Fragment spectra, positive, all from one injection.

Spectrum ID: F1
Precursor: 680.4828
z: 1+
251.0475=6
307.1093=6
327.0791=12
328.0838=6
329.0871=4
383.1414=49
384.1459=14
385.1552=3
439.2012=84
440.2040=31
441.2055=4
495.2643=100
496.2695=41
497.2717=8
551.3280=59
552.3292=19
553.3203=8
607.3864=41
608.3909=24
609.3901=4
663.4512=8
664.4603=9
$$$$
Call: The ion is C42H67NO4P+. Likely class: Organic phosphoric acids and derivatives. Estimated probability 0.94. RT = 463 s.
Fragment ions: m/z 383.1414 C22H24O4P+; m/z 439.2012 C26H32O4P+; m/z 495.2643 C30H40O4P+; m/z 551.3280 C34H48O4P+; m/z 607.3864 C38H56O4P+; m/z 608.3909 C37H55NO4P+; m/z 663.4512 C42H64O4P+

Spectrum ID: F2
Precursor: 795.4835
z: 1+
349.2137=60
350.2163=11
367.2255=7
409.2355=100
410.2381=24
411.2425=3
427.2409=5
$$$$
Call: The ion is C48H68NaO8+. Estimated probability 0.95. RT = 339 s

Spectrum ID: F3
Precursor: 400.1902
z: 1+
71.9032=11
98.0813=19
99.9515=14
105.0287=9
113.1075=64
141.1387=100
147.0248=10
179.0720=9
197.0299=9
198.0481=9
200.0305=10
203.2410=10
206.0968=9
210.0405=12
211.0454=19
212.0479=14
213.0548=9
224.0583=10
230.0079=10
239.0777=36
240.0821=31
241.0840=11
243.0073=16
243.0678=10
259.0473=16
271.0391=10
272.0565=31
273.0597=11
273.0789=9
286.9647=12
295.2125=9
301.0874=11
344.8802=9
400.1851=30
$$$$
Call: [M+H]+ of C22H29N3S2: thiethylperazine, CCSc1ccc2c(c1)N(CCCN1CCN(C)CC1)c1ccccc1S2. Likely class: Benzothiazines. Estimated probability 0.97. RT = 261 s.
Fragment ions: m/z 113.1075 C6H13N2+ from *CN1CCN(C)CC1; m/z 141.1387 C8H17N2+ from *CCCN1CCN(C)CC1; m/z 147.0248 C9H7S+; m/z 200.0305 C7H10N3S2+; m/z 210.0405 C10H12NS2+; m/z 230.0079 C12H8NS2+; m/z 240.0821 C15H14NS+; m/z 272.0565 C15H14NS2+ from *CN1c2ccccc2Sc2ccc(SCC)cc21; m/z 273.0789 C16H17S2+; m/z 400.1851 precursor
Possible structures for C22H29N3S2 [M+H]+ (probability): thiethylperazine, CCSc1ccc2c(c1)N(CCCN1CCN(C)CC1)c1ccccc1S2, p=0.97; none of these, p=0.03

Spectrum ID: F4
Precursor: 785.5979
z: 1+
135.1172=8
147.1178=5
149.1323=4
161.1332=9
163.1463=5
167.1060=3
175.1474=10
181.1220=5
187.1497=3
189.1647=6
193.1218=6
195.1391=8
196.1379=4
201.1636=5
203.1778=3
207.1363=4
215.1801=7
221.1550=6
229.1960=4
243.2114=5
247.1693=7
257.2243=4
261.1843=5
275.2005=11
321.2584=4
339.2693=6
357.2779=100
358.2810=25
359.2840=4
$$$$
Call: The ion is C48H81O8+. Estimated probability 0.96. RT = 319 s.
Fragment ions: m/z 135.1172 C10H15+; m/z 147.1178 C11H15+; m/z 149.1323 C11H17+; m/z 161.1332 C12H17+; m/z 163.1463 C12H19+; m/z 175.1474 C13H19+; m/z 181.1220 C11H17O2+; m/z 189.1647 C14H21+; m/z 193.1218 C12H17O2+; m/z 195.1391 C12H19O2+; m/z 201.1636 C15H21+; m/z 207.1363 C13H19O2+; m/z 215.1801 C16H23+; m/z 221.1550 C14H21O2+; m/z 229.1960 C17H25+; m/z 243.2114 C18H27+; m/z 247.1693 C16H23O2+; m/z 261.1843 C17H25O2+; m/z 275.2005 C18H27O2+; m/z 321.2584 C24H33+; m/z 339.2693 C24H35O+; m/z 357.2779 C24H37O2+

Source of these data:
Mass spectrometer: maXis
Dose: 10 µM
Run type: standard
Extract: methanol
Dataset: NIH Pharmacologically Active Library
